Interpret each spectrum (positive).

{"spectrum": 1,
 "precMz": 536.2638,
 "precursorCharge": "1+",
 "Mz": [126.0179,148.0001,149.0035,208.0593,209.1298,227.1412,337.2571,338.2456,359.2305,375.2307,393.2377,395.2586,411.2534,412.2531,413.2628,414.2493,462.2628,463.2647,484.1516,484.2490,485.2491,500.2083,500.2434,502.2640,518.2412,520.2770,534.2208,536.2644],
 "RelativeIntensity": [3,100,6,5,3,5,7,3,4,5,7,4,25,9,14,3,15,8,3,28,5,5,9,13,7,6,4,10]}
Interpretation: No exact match. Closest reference: Taurocholic acid, CC(CCC(O)=NCCS(=O)(=O)O)C1CCC2C3C(O)CC4CC(O)CCC4(C)C3CC(O)C12C ([M+Na]+ 538.2809), shifted by -2.0157 (-H2). So [M+Na]+ of C26H43NO7S. Most simply two fewer hydrogens (one more ring or double bond), position undetermined. Treat the relationship as a lead only. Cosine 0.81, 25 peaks. tR 225 s.
Peak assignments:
- 126.0179 = C5H4NO3+
- 148.0001 = C5H3NNaO3+
- 413.2628 = C24H38NaO4+
- 462.2628 = C24H41NNaO4S+ (loss of C2H2O3)
- 536.2644 = precursor

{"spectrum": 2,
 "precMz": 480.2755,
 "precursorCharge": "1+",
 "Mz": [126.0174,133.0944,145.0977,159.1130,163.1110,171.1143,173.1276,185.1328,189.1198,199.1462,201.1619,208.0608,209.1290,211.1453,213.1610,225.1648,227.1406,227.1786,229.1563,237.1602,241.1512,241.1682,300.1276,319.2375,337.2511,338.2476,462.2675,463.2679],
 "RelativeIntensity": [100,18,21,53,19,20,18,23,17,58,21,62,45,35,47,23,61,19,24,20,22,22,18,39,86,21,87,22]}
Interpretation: Ion formula C26H42NO5S+; adduct and structure open. Estimated probability 1.00. tR 227 s.
Peak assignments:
- 126.0174 = C5H4NO3+
- 163.1110 = C11H15O+
- 185.1328 = C14H17+
- 199.1462 = C15H19+
- 201.1619 = C15H21+
- 208.0608 = C10H10NO4+
- 211.1453 = C16H19+
- 213.1610 = C16H21+
- 227.1406 = C16H19O+
- 227.1786 = C17H23+
- 229.1563 = C16H21O+
- 300.1276 = C14H22NO4S+
- 337.2511 = C24H33O+
- 462.2675 = C26H40NO4S+ (loss of H2O)

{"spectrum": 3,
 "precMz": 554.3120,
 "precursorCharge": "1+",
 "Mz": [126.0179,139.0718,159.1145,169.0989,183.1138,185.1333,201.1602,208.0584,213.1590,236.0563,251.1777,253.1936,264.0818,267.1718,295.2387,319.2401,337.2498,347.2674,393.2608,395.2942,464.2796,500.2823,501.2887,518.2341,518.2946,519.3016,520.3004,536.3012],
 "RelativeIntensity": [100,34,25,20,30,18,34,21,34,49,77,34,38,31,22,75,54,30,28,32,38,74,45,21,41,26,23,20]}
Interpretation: Ion formula probably C29H48NO7S+. Estimated probability 0.79. tR 273 s.
Peak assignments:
- 126.0179 = C5H4NO3+
- 169.0989 = C13H13+
- 208.0584 = C10H10NO4+
- 251.1777 = C19H23+
- 253.1936 = C19H25+
- 267.1718 = C19H23O+
- 295.2387 = C22H31+
- 337.2498 = C24H33O+
- 500.2823 = C29H42NO4S+ (loss of 3 H2O)
- 501.2887 = C26H45O7S+ (loss of C3H3N)
- 518.2946 = C29H44NO5S+ (loss of 2 H2O)
- 536.3012 = C29H46NO6S+ (loss of H2O)

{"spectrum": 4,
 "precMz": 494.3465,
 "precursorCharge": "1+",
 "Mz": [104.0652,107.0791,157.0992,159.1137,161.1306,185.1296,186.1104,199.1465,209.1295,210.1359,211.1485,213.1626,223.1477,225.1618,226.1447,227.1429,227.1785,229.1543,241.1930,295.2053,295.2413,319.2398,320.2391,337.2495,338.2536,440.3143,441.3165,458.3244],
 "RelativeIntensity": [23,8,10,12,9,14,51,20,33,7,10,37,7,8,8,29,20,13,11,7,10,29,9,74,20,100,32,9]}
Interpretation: Ion formula C28H48NO6+; adduct and structure open. Likely class: Steroids and steroid derivatives. Estimated probability 1.00. tR 279 s.
Peak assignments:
- 157.0992 = C12H13+
- 161.1306 = C12H17+
- 186.1104 = C9H16NO3+
- 199.1465 = C15H19+
- 211.1485 = C16H19+
- 213.1626 = C16H21+
- 223.1477 = C17H19+
- 225.1618 = C17H21+
- 226.1447 = C12H20NO3+
- 227.1429 = C16H19O+
- 227.1785 = C17H23+
- 241.1930 = C18H25+
- 320.2391 = C16H34NO5+
- 440.3143 = C28H42NO3+ (loss of 3 H2O)
- 458.3244 = C28H44NO4+ (loss of 2 H2O)

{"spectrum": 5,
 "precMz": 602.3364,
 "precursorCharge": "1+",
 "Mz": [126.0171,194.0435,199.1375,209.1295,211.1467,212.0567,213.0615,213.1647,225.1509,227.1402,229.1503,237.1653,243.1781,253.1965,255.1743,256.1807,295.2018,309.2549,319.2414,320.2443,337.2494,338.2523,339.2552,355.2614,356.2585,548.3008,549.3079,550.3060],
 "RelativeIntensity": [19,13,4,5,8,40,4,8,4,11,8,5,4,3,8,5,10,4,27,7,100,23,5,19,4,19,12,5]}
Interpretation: Formula only (level 4): C30H51NO9S, [M+H]+. tR 284 s.
Peak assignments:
- 126.0171 = C5H4NO3+
- 194.0435 = C9H8NO4+
- 211.1467 = C16H19+
- 227.1402 = C16H19O+
- 243.1781 = C14H27OS+
- 295.2018 = C21H27O+
- 309.2549 = C23H33+
- 355.2614 = C24H35O2+
- 548.3008 = C30H46NO6S+ (loss of 3 H2O)
- 549.3079 = C27H49O9S+ (loss of C3H3N)

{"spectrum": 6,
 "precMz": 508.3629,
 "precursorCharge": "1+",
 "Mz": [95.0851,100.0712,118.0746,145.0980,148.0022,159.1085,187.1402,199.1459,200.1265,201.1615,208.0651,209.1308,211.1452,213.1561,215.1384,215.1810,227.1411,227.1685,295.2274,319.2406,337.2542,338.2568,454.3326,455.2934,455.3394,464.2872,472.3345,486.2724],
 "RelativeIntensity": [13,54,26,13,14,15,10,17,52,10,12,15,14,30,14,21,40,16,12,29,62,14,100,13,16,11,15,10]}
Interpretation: Ion formula C29H50NO6+; adduct and structure open. Likely class: Steroids and steroid derivatives. Estimated probability 0.96. tR 284 s.
Peak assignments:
- 95.0851 = C7H11+
- 199.1459 = C15H19+
- 200.1265 = C10H18NO3+
- 201.1615 = C15H21+
- 209.1308 = C16H17+
- 215.1810 = C16H23+
- 227.1411 = C16H19O+
- 295.2274 = C18H31O3+
- 337.2542 = C17H37O6+
- 454.3326 = C29H44NO3+ (loss of 3 H2O)
- 455.3394 = C26H47O6+ (loss of C3H3N)

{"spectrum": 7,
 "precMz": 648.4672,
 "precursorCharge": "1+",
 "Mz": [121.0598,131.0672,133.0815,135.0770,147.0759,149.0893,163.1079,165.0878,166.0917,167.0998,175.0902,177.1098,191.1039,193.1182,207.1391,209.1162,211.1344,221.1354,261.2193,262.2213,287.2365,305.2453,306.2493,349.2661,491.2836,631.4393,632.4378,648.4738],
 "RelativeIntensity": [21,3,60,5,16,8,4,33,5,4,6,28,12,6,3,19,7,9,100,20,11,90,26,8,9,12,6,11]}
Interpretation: Likely formula C34H62O10 ([M+NH4]+, ion C34H66NO10+). Estimated probability 0.96. tR 401 s.
Peak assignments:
- 209.1162 = C12H17O3+
- 211.1344 = C12H19O3+
- 261.2193 = C18H29O+
- 287.2365 = C20H31O+
- 305.2453 = C20H33O2+
- 491.2836 = C24H43O10+
- 631.4393 = C34H63O10+ (loss of NH3)
- 632.4378 = C33H62NO10+ (loss of CH4)
- 648.4738 = precursor

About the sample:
Source given for the study: animalia
Instrument: maXis
Preparation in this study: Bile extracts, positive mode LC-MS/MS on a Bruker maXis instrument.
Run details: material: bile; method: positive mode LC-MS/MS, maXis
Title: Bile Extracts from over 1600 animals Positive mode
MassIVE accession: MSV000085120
